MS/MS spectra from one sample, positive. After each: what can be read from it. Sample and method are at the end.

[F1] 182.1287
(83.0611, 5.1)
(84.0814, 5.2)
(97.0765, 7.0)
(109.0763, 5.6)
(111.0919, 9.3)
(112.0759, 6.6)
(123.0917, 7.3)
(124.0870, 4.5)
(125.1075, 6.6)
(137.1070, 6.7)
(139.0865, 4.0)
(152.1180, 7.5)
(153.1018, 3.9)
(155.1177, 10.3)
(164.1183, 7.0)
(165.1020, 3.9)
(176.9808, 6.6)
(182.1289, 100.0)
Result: Ion formula C9H16N3O+; adduct and structure open. RT 0.5 min.
Fragment ions: 182.1289 C9H16N3O+ (precursor); 165.1020 C9H13N2O+ (loss of NH3); 164.1183 C9H14N3+ (loss of H2O); 155.1177 C8H15N2O+ (loss of HCN); 153.1018 C8H13N2O+ (loss of CH3N); 152.1180 C8H14N3+ (loss of CH2O); 139.0865 C7H11N2O+ (loss of C2H5N); 137.1070 C8H13N2+ (loss of CH3NO); 125.1075 C7H13N2+ (loss of C2H3NO); 124.0870 C6H10N3+ (loss of C3H6O); 123.0917 C7H11N2+ (loss of C2H5NO); 112.0759 C6H10NO+ (loss of C3H6N2); 111.0919 C6H11N2+ (loss of C3H5NO); 109.0763 C6H9N2+ (loss of C3H7NO); 97.0765 C5H9N2+ (loss of C4H7NO); 84.0814 C5H10N+ (loss of C4H6N2O); 83.0611 C4H7N2+ (loss of C5H9NO)

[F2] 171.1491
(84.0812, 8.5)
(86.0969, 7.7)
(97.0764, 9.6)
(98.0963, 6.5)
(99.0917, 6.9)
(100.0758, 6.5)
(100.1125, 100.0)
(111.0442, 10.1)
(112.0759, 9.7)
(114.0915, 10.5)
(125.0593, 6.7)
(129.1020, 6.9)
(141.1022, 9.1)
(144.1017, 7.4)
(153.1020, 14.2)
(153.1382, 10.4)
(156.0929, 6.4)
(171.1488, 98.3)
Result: Likely formula C9H18N2O ([M+H]+, ion C9H19N2O+). RT 0.5 min.
Fragment ions: 171.1488 C9H19N2O+ (precursor); 153.1382 C9H17N2+ (loss of H2O); 141.1022 C7H13N2O+ (loss of C2H6); 129.1020 C6H13N2O+ (loss of C3H6); 114.0915 C6H12NO+ (loss of C3H7N); 112.0759 C6H10NO+ (loss of C3H9N); 100.1125 C6H14N+ (loss of C3H5NO); 100.0758 C5H10NO+ (loss of C4H9N); 99.0917 C5H11N2+ (loss of C4H8O); 98.0963 C6H12N+ (loss of C3H7NO); 97.0764 C5H9N2+ (loss of C4H10O); 86.0969 C5H12N+ (loss of C4H7NO); 84.0812 C5H10N+ (loss of C4H9NO)

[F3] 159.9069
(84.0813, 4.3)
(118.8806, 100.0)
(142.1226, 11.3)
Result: Not annotated. RT 0.6 min.

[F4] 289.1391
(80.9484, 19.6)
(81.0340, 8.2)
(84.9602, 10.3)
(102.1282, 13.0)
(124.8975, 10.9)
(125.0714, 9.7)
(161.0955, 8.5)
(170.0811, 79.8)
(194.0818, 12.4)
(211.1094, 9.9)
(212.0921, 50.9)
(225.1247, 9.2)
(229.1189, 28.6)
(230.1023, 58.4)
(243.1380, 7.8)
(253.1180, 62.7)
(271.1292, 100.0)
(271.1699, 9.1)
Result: Not annotated. RT 0.6 min.

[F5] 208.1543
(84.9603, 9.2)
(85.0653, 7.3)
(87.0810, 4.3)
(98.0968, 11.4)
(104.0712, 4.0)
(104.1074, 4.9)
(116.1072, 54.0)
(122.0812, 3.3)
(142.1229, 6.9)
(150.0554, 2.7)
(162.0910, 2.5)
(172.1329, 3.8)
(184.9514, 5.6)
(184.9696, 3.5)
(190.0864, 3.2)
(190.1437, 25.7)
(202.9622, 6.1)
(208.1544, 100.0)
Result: Likely formula C9H21NO4 ([M+H]+, ion C9H22NO4+). RT 0.7 min.
Fragment ions: 208.1544 C9H22NO4+ (precursor); 190.1437 C9H20NO3+ (loss of H2O); 172.1329 C9H18NO2+ (loss of 2 H2O); 142.1229 C8H16NO+ (loss of CH6O3); 122.0812 C4H12NO3+ (loss of C5H10O); 116.1072 C6H14NO+ (loss of C3H8O3); 104.1074 C5H14NO+; 104.0712 C4H10NO2+; 98.0968 C6H12N+; 87.0810 C5H11O+; 85.0653 C5H9O+

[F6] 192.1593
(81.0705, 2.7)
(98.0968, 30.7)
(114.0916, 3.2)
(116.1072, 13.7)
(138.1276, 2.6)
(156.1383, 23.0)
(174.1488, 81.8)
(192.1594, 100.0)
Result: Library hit: Triisopropanolamine; C9H21NO3; [M+H]+; CC(O)CN(CC(C)O)CC(C)O. RT 0.8 min.
Fragment ions: 192.1594 C9H22NO3+ (precursor); 174.1488 C9H20NO2+ (loss of H2O); 156.1383 C9H18NO+ (loss of 2 H2O); 138.1276 C9H16N+ (loss of 3 H2O); 116.1072 C6H14NO+ (loss of C3H8O2); 114.0916 C6H12NO+ (loss of C3H10O2); 98.0968 C6H12N+ (loss of C3H10O3); 81.0705 C6H9+

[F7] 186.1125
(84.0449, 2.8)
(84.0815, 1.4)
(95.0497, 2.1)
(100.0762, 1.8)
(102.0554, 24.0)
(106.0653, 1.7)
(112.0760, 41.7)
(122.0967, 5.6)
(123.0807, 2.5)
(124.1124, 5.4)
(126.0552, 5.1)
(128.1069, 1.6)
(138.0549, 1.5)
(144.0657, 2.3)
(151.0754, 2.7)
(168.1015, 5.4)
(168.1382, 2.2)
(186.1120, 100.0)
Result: Ion formula C9H16NO3+; adduct and structure open. RT 0.8 min.
Fragment ions: 186.1120 C9H16NO3+ (precursor); 168.1015 C9H14NO2+ (loss of H2O); 151.0754 C9H11O2+ (loss of H2O + NH3); 144.0657 C6H10NO3+ (loss of C3H6); 126.0552 C6H8NO2+ (loss of C3H8O); 124.1124 C8H14N+ (loss of CH2O3); 123.0807 C8H11O+ (loss of CH5NO2); 122.0967 C8H12N+ (loss of CH2O2 + H2O); 112.0760 C6H10NO+ (loss of C3H6O2); 106.0653 C7H8N+ (loss of C2H8O3); 102.0554 C4H8NO2+ (loss of C5H8O); 100.0762 C5H10NO+ (loss of C4H6O2); 95.0497 C6H7O+ (loss of C3H9NO2); 84.0449 C4H6NO+

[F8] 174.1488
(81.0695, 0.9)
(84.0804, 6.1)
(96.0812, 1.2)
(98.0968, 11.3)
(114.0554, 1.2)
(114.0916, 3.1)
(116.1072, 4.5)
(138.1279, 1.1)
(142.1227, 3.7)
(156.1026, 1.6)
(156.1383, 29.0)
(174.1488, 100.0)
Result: Ion formula C9H20NO2+; adduct and structure open. RT 0.8 min.
Fragment ions: 174.1488 C9H20NO2+ (precursor); 156.1383 C9H18NO+ (loss of H2O); 142.1227 C8H16NO+ (loss of CH4O); 116.1072 C6H14NO+ (loss of C3H6O); 114.0916 C6H12NO+ (loss of C3H8O); 98.0968 C6H12N+ (loss of C3H8O2); 96.0812 C6H10N+ (loss of C3H10O2); 84.0804 C5H10N+ (loss of C4H10O2)

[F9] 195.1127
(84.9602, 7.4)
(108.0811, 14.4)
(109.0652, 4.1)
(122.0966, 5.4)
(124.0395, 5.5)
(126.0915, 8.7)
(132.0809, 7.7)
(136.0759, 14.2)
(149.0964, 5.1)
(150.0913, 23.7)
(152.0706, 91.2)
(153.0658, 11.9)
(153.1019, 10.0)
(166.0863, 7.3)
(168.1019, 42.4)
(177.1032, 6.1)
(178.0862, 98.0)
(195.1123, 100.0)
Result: Ion formula C10H15N2O2+; adduct and structure open. RT 0.9 min.
Fragment ions: 195.1123 C10H15N2O2+ (precursor); 178.0862 C10H12NO2+ (loss of NH3); 177.1032 C10H13N2O+ (loss of H2O); 168.1019 C9H14NO2+ (loss of HCN); 166.0863 C9H12NO2+ (loss of CH3N); 153.1019 C8H13N2O+ (loss of C2H2O); 153.0658 C7H9N2O2+ (loss of C3H6); 152.0706 C8H10NO2+ (loss of C2H5N); 150.0913 C9H12NO+ (loss of CH3NO); 136.0759 C8H10NO+ (loss of C2H5NO); 132.0809 C9H10N+ (loss of CH5NO2); 126.0915 C7H12NO+ (loss of C3H3NO); 124.0395 C6H6NO2+ (loss of C4H9N); 122.0966 C8H12N+ (loss of C2H3NO2); 109.0652 C7H9O+ (loss of C3H6N2O); 108.0811 C7H10N+ (loss of C3H5NO2)

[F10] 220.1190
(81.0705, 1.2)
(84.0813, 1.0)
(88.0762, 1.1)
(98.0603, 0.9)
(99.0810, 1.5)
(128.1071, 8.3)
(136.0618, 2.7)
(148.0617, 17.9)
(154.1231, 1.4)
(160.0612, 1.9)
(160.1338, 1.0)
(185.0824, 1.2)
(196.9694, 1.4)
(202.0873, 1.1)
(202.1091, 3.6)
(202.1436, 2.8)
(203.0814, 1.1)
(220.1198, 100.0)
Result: Ion formula C10H14N5O+; adduct and structure open. Likely class: Imidazopyrimidines. RT 0.9 min.
Fragment ions: 220.1198 C10H14N5O+ (precursor); 202.1091 C10H12N5+ (loss of H2O); 185.0824 C10H9N4+ (loss of H2O + NH3); 160.0612 C7H6N5+ (loss of C3H8O); 148.0617 C6H6N5+ (loss of C4H8O); 136.0618 C5H6N5+ (loss of C5H8O); 99.0810 C6H11O+; 98.0603 C5H8NO+; 88.0762 C4H10NO+; 84.0813 C5H10N+; 81.0705 C6H9+

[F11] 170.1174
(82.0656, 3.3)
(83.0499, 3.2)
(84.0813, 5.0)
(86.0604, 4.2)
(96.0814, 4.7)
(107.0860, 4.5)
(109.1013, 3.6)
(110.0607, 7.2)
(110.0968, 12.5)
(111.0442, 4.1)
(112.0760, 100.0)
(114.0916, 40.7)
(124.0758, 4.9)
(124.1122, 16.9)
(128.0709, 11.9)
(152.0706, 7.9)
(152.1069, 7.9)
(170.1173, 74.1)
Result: Likely formula C9H15NO2 ([M+H]+, ion C9H16NO2+). RT 0.9 min.
Fragment ions: 170.1173 C9H16NO2+ (precursor); 152.1069 C9H14NO+ (loss of H2O); 128.0709 C6H10NO2+ (loss of C3H6); 124.1122 C8H14N+ (loss of CH2O2); 124.0758 C7H10NO+ (loss of C2H6O); 114.0916 C6H12NO+ (loss of C3H4O); 112.0760 C6H10NO+ (loss of C3H6O); 111.0442 C6H7O2+ (loss of C3H9N); 110.0968 C7H12N+ (loss of C2H4O2); 110.0607 C6H8NO+ (loss of C3H8O); 107.0860 C8H11+ (loss of CH5NO2); 96.0814 C6H10N+ (loss of C3H6O2); 86.0604 C4H8NO+ (loss of C5H8O); 84.0813 C5H10N+ (loss of C4H6O2)

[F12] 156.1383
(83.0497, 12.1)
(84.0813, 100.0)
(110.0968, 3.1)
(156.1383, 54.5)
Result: Ion formula C9H18NO+; adduct and structure open. Possibly formed in the source. RT 0.9 min.
Fragment ions: 156.1383 C9H18NO+ (precursor); 84.0813 C5H10N+ (loss of C4H8O); 83.0497 C5H7O+ (loss of C4H11N)

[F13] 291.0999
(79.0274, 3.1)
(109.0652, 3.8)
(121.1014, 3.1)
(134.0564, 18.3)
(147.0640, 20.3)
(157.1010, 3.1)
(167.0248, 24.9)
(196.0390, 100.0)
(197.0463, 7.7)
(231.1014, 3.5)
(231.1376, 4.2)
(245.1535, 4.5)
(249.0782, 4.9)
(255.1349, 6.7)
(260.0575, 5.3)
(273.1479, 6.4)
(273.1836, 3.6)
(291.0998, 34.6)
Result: No annotation. RT 0.9 min.

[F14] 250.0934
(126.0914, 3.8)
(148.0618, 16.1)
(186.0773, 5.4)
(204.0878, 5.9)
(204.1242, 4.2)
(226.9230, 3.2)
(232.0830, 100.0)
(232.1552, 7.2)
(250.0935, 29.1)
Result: Likely formula C10H11N5O3 ([M+H]+, ion C10H12N5O3+). RT 0.9 min.
Possible structures for C10H11N5O3 [M+H]+ (probability): O=C(O)C(=CCNc1ncnc2nc[nH]c12)CO (in silico): 0.08; 8,5'-Cyclo-2'-deoxyadenosine, Nc1ncnc2c1nc1n2C2CC(O)C(O2)C1O: 0.06; other: 0.86
Fragment ions: 250.0935 C10H12N5O3+ (precursor); 232.0830 C10H10N5O2+ (loss of H2O); 204.0878 C9H10N5O+ (loss of CH2O2); 186.0773 C9H8N5+ (loss of CH2O2 + H2O); 148.0618 C6H6N5+

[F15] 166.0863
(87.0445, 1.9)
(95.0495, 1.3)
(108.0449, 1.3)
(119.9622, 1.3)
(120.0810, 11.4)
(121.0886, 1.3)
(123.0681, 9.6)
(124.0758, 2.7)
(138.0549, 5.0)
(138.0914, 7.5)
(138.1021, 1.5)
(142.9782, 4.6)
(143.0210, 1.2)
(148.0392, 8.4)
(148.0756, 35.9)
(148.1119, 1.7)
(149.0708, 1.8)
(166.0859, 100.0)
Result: Likely formula C9H11NO2 ([M+H]+, ion C9H12NO2+). RT 0.9 min.
Fragment ions: 166.0859 C9H12NO2+ (precursor); 148.0756 C9H10NO+ (loss of H2O); 138.0914 C8H12NO+ (loss of CO); 138.0549 C7H8NO2+ (loss of C2H4); 124.0758 C7H10NO+ (loss of C2H2O); 123.0681 C7H9NO+•; 120.0810 C8H10N+ (loss of CH2O2); 87.0445 C4H7O2+ (loss of C5H5N)

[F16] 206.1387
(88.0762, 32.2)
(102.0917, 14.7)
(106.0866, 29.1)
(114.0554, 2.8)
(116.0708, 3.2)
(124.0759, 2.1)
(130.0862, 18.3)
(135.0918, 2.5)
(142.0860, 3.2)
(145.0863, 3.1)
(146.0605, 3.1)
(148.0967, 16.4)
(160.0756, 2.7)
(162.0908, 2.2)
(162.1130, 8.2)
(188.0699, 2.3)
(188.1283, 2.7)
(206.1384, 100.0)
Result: Ion formula C9H20NO4+; adduct and structure open. RT 0.9 min.
Fragment ions: 206.1384 C9H20NO4+ (precursor); 188.1283 C9H18NO3+ (loss of H2O); 162.1130 C7H16NO3+ (loss of C2H4O); 148.0967 C6H14NO3+ (loss of C3H6O); 145.0863 C7H13O3+ (loss of C2H7NO); 142.0860 C7H12NO2+ (loss of C2H8O2); 130.0862 C6H12NO2+ (loss of C3H8O2); 124.0759 C7H10NO+ (loss of C2H10O3); 116.0708 C5H10NO2+ (loss of C4H10O2); 106.0866 C4H12NO2+; 102.0917 C5H12NO+; 88.0762 C4H10NO+

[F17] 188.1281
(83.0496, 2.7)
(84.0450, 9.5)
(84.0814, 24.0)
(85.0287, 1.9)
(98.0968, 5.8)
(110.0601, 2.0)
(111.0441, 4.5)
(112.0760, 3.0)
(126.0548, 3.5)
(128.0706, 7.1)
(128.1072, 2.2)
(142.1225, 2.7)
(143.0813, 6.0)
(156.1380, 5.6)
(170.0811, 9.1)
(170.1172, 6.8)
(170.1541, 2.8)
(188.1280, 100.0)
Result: Ion formula C9H18NO3+; adduct and structure open. RT 0.9 min.
Fragment ions: 188.1280 C9H18NO3+ (precursor); 170.1172 C9H16NO2+ (loss of H2O); 142.1225 C8H16NO+ (loss of CH2O2); 128.1072 C7H14NO+ (loss of C2H4O2); 128.0706 C6H10NO2+ (loss of C3H8O); 126.0548 C6H8NO2+ (loss of C3H10O); 112.0760 C6H10NO+ (loss of C3H8O2); 111.0441 C6H7O2+ (loss of C3H11NO); 110.0601 C6H8NO+ (loss of C3H10O2); 98.0968 C6H12N+ (loss of C3H6O3); 85.0287 C4H5O2+; 84.0814 C5H10N+; 84.0450 C4H6NO+; 83.0496 C5H7O+

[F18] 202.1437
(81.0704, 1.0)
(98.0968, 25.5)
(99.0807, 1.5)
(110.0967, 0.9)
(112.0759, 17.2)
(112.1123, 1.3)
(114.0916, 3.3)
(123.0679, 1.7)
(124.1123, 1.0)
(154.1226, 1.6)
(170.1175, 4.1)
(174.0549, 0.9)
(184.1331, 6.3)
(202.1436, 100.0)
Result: Ion formula C10H20NO3+; adduct and structure open. RT 1.0 min.
Fragment ions: 202.1436 C10H20NO3+ (precursor); 184.1331 C10H18NO2+ (loss of H2O); 170.1175 C9H16NO2+ (loss of CH4O); 154.1226 C9H16NO+ (loss of CH4O2); 124.1123 C8H14N+ (loss of C2H6O3); 114.0916 C6H12NO+ (loss of C4H8O2); 112.1123 C7H14N+ (loss of C3H6O3); 112.0759 C6H10NO+ (loss of C4H10O2); 99.0807 C6H11O+; 98.0968 C6H12N+

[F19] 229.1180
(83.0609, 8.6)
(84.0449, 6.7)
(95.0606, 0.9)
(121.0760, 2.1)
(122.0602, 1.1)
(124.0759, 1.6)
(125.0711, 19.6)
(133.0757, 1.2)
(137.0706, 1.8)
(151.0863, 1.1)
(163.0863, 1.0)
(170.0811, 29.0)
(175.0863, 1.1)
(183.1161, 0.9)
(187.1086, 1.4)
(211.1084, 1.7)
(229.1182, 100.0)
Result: Ion formula C10H17N2O4+; adduct and structure open. RT 1.0 min.
Fragment ions: 229.1182 C10H17N2O4+ (precursor); 211.1084 C10H15N2O3+ (loss of H2O); 187.1086 C8H15N2O3+ (loss of C2H2O); 170.0811 C8H12NO3+ (loss of C2H5NO); 137.0706 C7H9N2O+ (loss of C3H8O3); 133.0757 C8H9N2+ (loss of C2H8O4); 125.0711 C6H9N2O+; 124.0759 C7H10NO+; 121.0760 C7H9N2+; 84.0449 C4H6NO+; 83.0609 C4H7N2+

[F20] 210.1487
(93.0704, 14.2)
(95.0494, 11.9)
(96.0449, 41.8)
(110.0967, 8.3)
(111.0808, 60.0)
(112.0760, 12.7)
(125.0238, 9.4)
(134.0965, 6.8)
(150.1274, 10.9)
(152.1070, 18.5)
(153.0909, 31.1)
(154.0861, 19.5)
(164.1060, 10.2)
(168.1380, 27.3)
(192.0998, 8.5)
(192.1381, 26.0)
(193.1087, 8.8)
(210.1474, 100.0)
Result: Not annotated. RT 1.0 min.

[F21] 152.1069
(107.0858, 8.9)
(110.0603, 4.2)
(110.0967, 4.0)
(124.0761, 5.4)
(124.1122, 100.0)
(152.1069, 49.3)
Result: Ion formula C9H14NO+; adduct and structure open. RT 1.1 min.
Fragment ions: 152.1069 C9H14NO+ (precursor); 124.1122 C8H14N+ (loss of CO); 124.0761 C7H10NO+ (loss of C2H4); 110.0603 C6H8NO+ (loss of C3H6); 107.0858 C8H11+ (loss of CH3NO)

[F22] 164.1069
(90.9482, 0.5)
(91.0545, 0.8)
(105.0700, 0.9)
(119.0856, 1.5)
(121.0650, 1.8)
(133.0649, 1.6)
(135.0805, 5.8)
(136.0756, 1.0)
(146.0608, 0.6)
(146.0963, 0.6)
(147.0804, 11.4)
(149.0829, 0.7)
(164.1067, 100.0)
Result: Ion formula C10H14NO+; adduct and structure open. Likely class: Tetrahydroisoquinolines. RT 1.4 min.
Fragment ions: 164.1067 C10H14NO+ (precursor); 147.0804 C10H11O+ (loss of NH3); 146.0963 C10H12N+ (loss of H2O); 136.0756 C8H10NO+ (loss of C2H4); 135.0805 C9H11O+ (loss of CH3N); 133.0649 C9H9O+ (loss of CH5N); 121.0650 C8H9O+ (loss of C2H5N); 119.0856 C9H11+ (loss of CH3NO); 105.0700 C8H9+ (loss of C2H5NO); 91.0545 C7H7+ (loss of C3H7NO)

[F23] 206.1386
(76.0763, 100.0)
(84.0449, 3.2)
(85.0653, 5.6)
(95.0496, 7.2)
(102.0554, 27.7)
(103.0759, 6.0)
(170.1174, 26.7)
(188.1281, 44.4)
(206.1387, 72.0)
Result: Neutral formula C9H19NO4 ([M+H]+); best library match Dexpanthenol, SMILES CC(C)(CO)C(O)C(=O)NCCCO. (Fatty Acyls). RT 1.8 min.
Fragment ions: 206.1387 C9H20NO4+ (precursor); 188.1281 C9H18NO3+ (loss of H2O); 170.1174 C9H16NO2+ (loss of 2 H2O); 103.0759 C5H11O2+; 102.0554 C4H8NO2+; 95.0496 C6H7O+; 85.0653 C5H9O+; 84.0449 C4H6NO+; 76.0763 C3H10NO+

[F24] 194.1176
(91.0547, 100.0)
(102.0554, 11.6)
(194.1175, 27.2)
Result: Ion formula C11H16NO2+; adduct and structure open. RT 2.0 min.
Fragment ions: 194.1175 C11H16NO2+ (precursor); 102.0554 C4H8NO2+ (loss of C7H8); 91.0547 C7H7+

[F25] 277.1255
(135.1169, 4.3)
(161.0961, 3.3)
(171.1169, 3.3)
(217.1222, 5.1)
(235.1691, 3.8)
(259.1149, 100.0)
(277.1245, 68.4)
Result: No confident match or formula. RT 2.0 min.

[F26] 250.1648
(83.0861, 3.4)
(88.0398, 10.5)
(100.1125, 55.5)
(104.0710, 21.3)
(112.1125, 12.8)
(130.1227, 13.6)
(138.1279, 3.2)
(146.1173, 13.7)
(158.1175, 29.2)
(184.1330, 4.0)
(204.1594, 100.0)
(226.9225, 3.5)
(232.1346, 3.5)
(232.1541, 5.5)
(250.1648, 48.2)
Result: Likely formula C11H23NO5 ([M+H]+, ion C11H24NO5+). Likely class: Carboxylic acids and derivatives. RT 2.0 min.
Possible structures for C11H23NO5 [M+H]+ (probability): CCCCCC(NCC(O)C(O)CO)C(=O)O (in silico): 0.09; CCCCCC(NC(CO)(CO)CO)C(=O)O (in silico): 0.03; other: 0.88
Fragment ions: 250.1648 C11H24NO5+ (precursor); 232.1541 C11H22NO4+ (loss of H2O); 204.1594 C10H22NO3+ (loss of CH2O2); 158.1175 C8H16NO2+ (loss of C3H8O3); 146.1173 C7H16NO2+; 130.1227 C7H16NO+; 112.1125 C7H14N+; 104.0710 C4H10NO2+; 100.1125 C6H14N+; 88.0398 C3H6NO2+

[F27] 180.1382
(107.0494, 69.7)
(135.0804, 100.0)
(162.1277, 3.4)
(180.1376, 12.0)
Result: Ion formula C11H18NO+; adduct and structure open. RT 2.1 min.
Fragment ions: 180.1376 C11H18NO+ (precursor); 135.0804 C9H11O+ (loss of C2H7N); 107.0494 C7H7O+ (loss of C4H11N)

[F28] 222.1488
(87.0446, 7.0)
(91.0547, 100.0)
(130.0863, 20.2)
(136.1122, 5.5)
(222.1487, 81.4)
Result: Ion formula C13H20NO2+; adduct and structure open. RT 2.2 min.
Fragment ions: 222.1487 C13H20NO2+ (precursor); 136.1122 C9H14N+ (loss of C4H6O2); 130.0863 C6H12NO2+ (loss of C7H8); 91.0547 C7H7+; 87.0446 C4H7O2+

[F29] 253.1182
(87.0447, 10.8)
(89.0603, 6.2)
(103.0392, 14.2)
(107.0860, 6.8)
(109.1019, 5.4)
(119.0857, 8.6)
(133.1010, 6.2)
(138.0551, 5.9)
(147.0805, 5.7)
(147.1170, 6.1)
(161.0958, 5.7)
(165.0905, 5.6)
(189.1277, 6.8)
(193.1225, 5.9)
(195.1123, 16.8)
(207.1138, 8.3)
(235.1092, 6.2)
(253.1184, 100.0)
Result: Ion formula C12H17N2O4+; adduct and structure open. RT 2.3 min.
Fragment ions: 253.1184 C12H17N2O4+ (precursor); 207.1138 C11H15N2O2+ (loss of CH2O2); 195.1123 C10H15N2O2+ (loss of C2H2O2); 165.0905 C10H13O2+ (loss of C2H4N2O2); 161.0958 C11H13O+ (loss of CH4N2O3); 147.1170 C11H15+; 147.0805 C10H11O+; 138.0551 C7H8NO2+; 133.1010 C10H13+; 119.0857 C9H11+; 109.1019 C8H13+; 107.0860 C8H11+; 103.0392 C4H7O3+; 89.0603 C4H9O2+; 87.0447 C4H7O2+

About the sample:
Source given for the study: environmental samples
MS platform: Q Exactive
Preparation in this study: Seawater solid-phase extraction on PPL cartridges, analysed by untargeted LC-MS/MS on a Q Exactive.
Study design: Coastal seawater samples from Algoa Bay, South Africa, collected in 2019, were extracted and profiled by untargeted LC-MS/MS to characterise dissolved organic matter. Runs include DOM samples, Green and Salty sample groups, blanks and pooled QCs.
Sample: material: coastal sea water DOM; extract: PPL solid-phase extraction
Project: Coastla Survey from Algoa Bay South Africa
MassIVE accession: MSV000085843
